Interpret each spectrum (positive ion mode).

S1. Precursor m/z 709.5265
# strong [> 15 %]
650.4507 [C35H66NNaO6P+ (C3H9N lost)] 709.5244 [precursor]
# weak [≤ 15 %]
86.0965 [C5H12N+] 146.9803 526.4562 [C33H61NNaO2+ (C5H14NO4P lost)] 527.4561 651.4579
ID: [M+Na]+ of SM 33:2;O2, C38H75N2O6P. Confidence 0.98.

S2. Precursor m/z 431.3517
# strong [> 15 %]
57.0702 [C4H9+] 71.0856 [C5H11+] 85.1011 [C6H13+] 151.0745 [C9H11O2+] 167.0694 [C9H11O3+] 207.1010 [C12H15O3+] 431.3520 [precursor]
# weak [≤ 15 %]
69.0696 [C5H9+] 81.0696 [C6H9+] 83.0858 [C6H11+] 97.0999 109.1003 [C8H13+] 111.1166 [C8H15+] 119.0858 [C9H11+] 137.0578 165.0529 165.0901 [C10H13O2+] 177.0896 184.0720 189.0898 [C12H13O2+] 193.0847 [C11H13O3+] 203.1070 [C13H15O2+] 221.1161 [C13H17O3+] 249.1476 [C15H21O3+ (C13H26 lost)] 291.3050 [C21H39+ (C7H8O3 lost)] 367.1946 403.3550 [C27H47O2+ (CO lost)] 413.3408 [C28H45O2+ (H2O lost)]
ID: Composition C28H47O3+; not identified further. Confidence 0.99.

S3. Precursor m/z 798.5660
# strong [> 15 %]
184.0731 [C5H15NO4P+] 780.5547 [C44H79NO8P+ (H2O lost)]
# weak [≤ 15 %]
781.5566 798.5637 [precursor]
ID: [M+H]+ of PC 36:4;O, C44H80NO9P. Confidence 0.92.

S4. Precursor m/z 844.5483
# strong [> 15 %]
785.4706 [C43H71NaO9P+ (C3H9N lost)] 844.5441 [precursor]
# weak [≤ 15 %]
86.0966 [C5H12N+] 184.0724 520.3065 524.3193 661.4774 786.4740 808.5789 826.5982
ID: [M+Na]+ of PC 38:6;O, C46H80NO9P. Confidence 0.93.

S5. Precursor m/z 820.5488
# strong [> 15 %]
761.4720 [C41H71NaO9P+ (C3H9N lost)] 820.5468 [precursor]
# weak [≤ 15 %]
86.0962 [C5H12N+] 637.4789 762.4761
ID: C44H80NNaO9P+; most likely C44H80NO9P as [M+Na]+. No structure assigned. Likely class: Glycerophospholipids. Confidence 0.94.

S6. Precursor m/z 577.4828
# strong [> 15 %]
405.3713 [C27H49O2+ (C9H16O3 lost)] 541.4614 [C36H61O3+ (2 H2O lost)] 559.4719 [C36H63O4+ (H2O lost)] 560.4730 577.4807 [precursor]
# weak [≤ 15 %]
69.0699 [C5H9+] 81.0700 [C6H9+] 83.0858 [C6H11+] 95.0857 [C7H11+] 97.1015 [C7H13+] 109.1014 [C8H13+] 111.1155 155.1062 [C9H15O2+] 157.0863 [C8H13O3+] 171.1024 235.2042 [C16H27O+] 249.2571 [C18H33+] 265.2146 [C17H29O2+] 279.2320 [C18H31O2+] 293.2448 321.2775 [C21H37O2+] 391.3551 [C26H47O2+ (C10H18O3 lost)] 401.3385 [C27H45O2+ (C9H20O3 lost)] 435.3442 [C27H47O4+ (C9H18O lost)] 443.3883 [C30H51O2+ (C6H14O3 lost)] 449.3632 [C28H49O4+ (C8H16O lost)] 463.3778 [C29H51O4+ (C7H14O lost)] 523.4479 [C36H59O2+ (3 H2O lost)]
ID: Best ion formula, uncertain: C36H65O5+. Confidence 0.80.

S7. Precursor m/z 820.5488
# strong [> 15 %]
761.4711 [C41H71NaO9P+ (C3H9N lost)] 820.5461 [precursor]
# weak [≤ 15 %]
86.0965 [C5H12N+] 184.0717 637.4787 638.4796 762.4742
ID: C44H80NNaO9P+; most likely C44H80NO9P as [M+Na]+. No structure assigned. Likely class: Glycerophospholipids. Confidence 0.94.

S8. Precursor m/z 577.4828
# strong [> 15 %]
405.3717 [C27H49O2+ (C9H16O3 lost)] 435.3437 [C27H47O4+ (C9H18O lost)] 559.4711 [C36H63O4+ (H2O lost)] 577.4802 [precursor]
# weak [≤ 15 %]
57.0706 [C4H9+] 69.0700 [C5H9+] 81.0694 [C6H9+] 83.0856 [C6H11+] 95.0860 [C7H11+] 97.1008 [C7H13+] 109.1016 [C8H13+] 111.1158 [C8H15+] 135.1164 [C10H15+] 155.1053 [C9H15O2+] 217.1935 [C16H25+] 263.2361 [C18H31O+] 265.2171 277.2150 [C18H29O2+] 279.2267 293.2450 319.2587 391.3553 [C26H47O2+ (C10H18O3 lost)] 417.3354 [C27H45O3+ (C9H20O2 lost)] 419.3860 [C28H51O2+ (C8H14O3 lost)] 463.3796 523.4489 [C36H59O2+ (3 H2O lost)] 541.4623 [C36H61O3+ (2 H2O lost)] 560.4780 [C36H64O4+•]
ID: Best ion formula, uncertain: C36H65O5+. Confidence 0.69.

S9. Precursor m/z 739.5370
# strong [> 15 %]
680.4630 [C36H68NNaO7P+ (C3H9N lost)] 739.5339 [precursor]
# weak [≤ 15 %]
86.0963 [C5H12N+] 184.0718 [C9H12O4+•] 204.2168 282.2763 313.2708 361.2762 454.2923 556.4648 676.9090 681.4634 730.9017
ID: [M+Na]+ of SM 34:2;O3, C39H77N2O7P. Confidence 0.91.

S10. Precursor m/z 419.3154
# strong [> 15 %]
57.0701 [C4H9+] 71.0856 [C5H11+] 85.1010 [C6H13+] 149.0229 [C8H5O3+]
# weak [≤ 15 %]
43.0544 [C3H7+] 83.0855 86.1009 184.0696 317.1771 341.1761
ID: Neutral formula C26H42O4 ([M+H]+); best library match Bis(3,5,5-trimethylhexyl) phthalate, SMILES CC(CCOC(=O)c1ccccc1C(=O)OCCC(C)CC(C)(C)C)CC(C)(C)C. Isomers are not excluded.

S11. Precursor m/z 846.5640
# strong [> 15 %]
846.5607 [precursor]
# weak [≤ 15 %]
86.0968 [C5H12N+] 146.9811 [C2H5NaO4P+] 184.0726 663.4937 787.4861 [C43H73NaO9P+ (C3H9N lost)] 788.4880
ID: [M+Na]+ of PC 38:5;O, C46H82NO9P. Confidence 0.96.

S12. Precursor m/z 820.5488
# strong [> 15 %]
761.4715 [C41H71NaO9P+ (C3H9N lost)] 820.5451 [precursor]
# weak [≤ 15 %]
86.0965 [C5H12N+] 184.0736 523.4688 637.4776 762.4774
ID: C44H80NNaO9P+; most likely C44H80NO9P as [M+Na]+. No structure assigned. Confidence 0.94.

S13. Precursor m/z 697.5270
# strong [> 15 %]
638.4520 [C34H66NNaO6P+ (C3H9N lost)] 697.5258 [precursor]
# weak [≤ 15 %]
86.0963 [C5H12N+] 146.9808 514.4583 639.4533
ID: [M+Na]+ of SM 32:1;O2, C37H75N2O6P. Confidence 0.92.

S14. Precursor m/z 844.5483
# strong [> 15 %]
785.4704 [C43H71NaO9P+ (C3H9N lost)] 844.5453 [precursor]
# weak [≤ 15 %]
86.0965 [C5H12N+] 184.0726 661.4788 662.4810 786.4749
ID: [M+Na]+ of PC 38:6;O, C46H80NO9P. Confidence 0.94.

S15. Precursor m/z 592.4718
# strong [> 15 %]
104.1069 [C5H14NO+] 592.4696 [precursor]
# weak [≤ 15 %]
86.0966 184.0723 [C5H15NO4P+]
ID: [M+H]+ of LPC O-24:1, C32H66NO6P. Confidence 0.95.

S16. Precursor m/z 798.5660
# strong [> 15 %]
184.0725 [C5H15NO4P+] 780.5541 [C44H79NO8P+ (H2O lost)] 781.5565
# weak [≤ 15 %]
798.5626 [precursor]
ID: [M+H]+ of PC 36:4;O, C44H80NO9P. Confidence 0.92.

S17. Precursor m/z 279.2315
# strong [> 15 %]
67.0543 [C5H7+] 81.0701 [C6H9+ (C12H22O2 lost)] 95.0856 [C7H11+ (C11H20O2 lost)]
# weak [≤ 15 %]
41.0388 [C3H5+] 43.0174 55.0541 [C4H7+] 69.0694 [C5H9+] 79.0535 [C6H7+] 83.0856 [C6H11+ (C12H20O2 lost)] 93.0696 [C7H9+ (C11H22O2 lost)] 99.0792 105.0707 107.0857 [C8H11+ (C10H20O2 lost)] 109.1016 [C8H13+ (C10H18O2 lost)] 119.0851 [C9H11+ (C9H20O2 lost)] 121.1004 [C9H13+ (C9H18O2 lost)] 122.1034 123.1172 [C9H15+ (C9H16O2 lost)] 131.0858 [C10H11+ (C8H20O2 lost)] 136.1200 137.1313 149.0201 159.1158 167.1046 187.1454 219.1721 219.2114
ID: Composition C18H31O2+; not identified further. Confidence 1.00.

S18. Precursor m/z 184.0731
# strong [> 15 %]
45.0342 [C2H5O+ (C3H10NO3P lost)] 60.0808 [C3H10N+ (C2H5O4P lost)] 86.0964 [C5H12N+ (H3PO4 lost)] 98.9841 [H4O4P+ (C5H11N lost)] 124.9995 [C2H6O4P+ (C3H9N lost)] 184.0718 [precursor]
# weak [≤ 15 %]
71.0734 104.1075 [C5H14NO+ (HPO3 lost)] 166.0636
ID: Composition C5H15NO4P+; not identified further. Possibly formed in the source. Confidence 1.00.

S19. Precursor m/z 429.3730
# strong [> 15 %]
57.0701 [C4H9+] 163.1111 [C11H15O+] 165.0906 [C10H13O2+] 429.3715 [precursor]
# weak [≤ 15 %]
43.0546 [C3H7+] 71.0857 [C5H11+] 81.0699 83.0858 85.1013 [C6H13+] 95.0857 [C7H11+] 97.1011 149.0950 [C10H13O+] 175.1103 177.0900 [C11H13O2+] 191.1058 [C12H15O2+] 201.1268 205.1213 [C13H17O2+] 219.1372 [C14H19O2+] 233.1527 [C15H21O2+ (C14H28 lost)] 247.1682 275.1994 289.2144 303.2304 401.3402 [C27H45O2+ (C2H4 lost)] 411.3609
ID: Composition C29H49O2+; not identified further. Likely class: Prenol lipids. Confidence 0.99.

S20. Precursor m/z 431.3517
# strong [> 15 %]
57.0704 [C4H9+] 71.0849 [C5H11+] 85.1009 [C6H13+] 151.0754 [C9H11O2+] 167.0692 [C9H11O3+] 207.0999 431.3502 [precursor]
# weak [≤ 15 %]
43.0549 69.0704 [C5H9+] 83.0849 [C6H11+] 95.0848 [C7H11+] 97.1024 109.1013 [C8H13+] 111.1161 [C8H15+] 165.0543 [C9H9O3+] 165.0892 168.0727 177.0916 179.0707 [C10H11O3+] 181.0839 184.0718 193.0847 [C11H13O3+] 203.1068 [C13H15O2+] 205.1231 217.1217 [C14H17O2+] 221.1168 [C13H17O3+] 235.1318 413.3389 [C28H45O2+ (H2O lost)]
ID: Composition C28H47O3+; not identified further. Confidence 0.99.

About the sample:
Sample origin: Homo sapiens
MS platform: 6545 Q-TOF LC/MS
Title: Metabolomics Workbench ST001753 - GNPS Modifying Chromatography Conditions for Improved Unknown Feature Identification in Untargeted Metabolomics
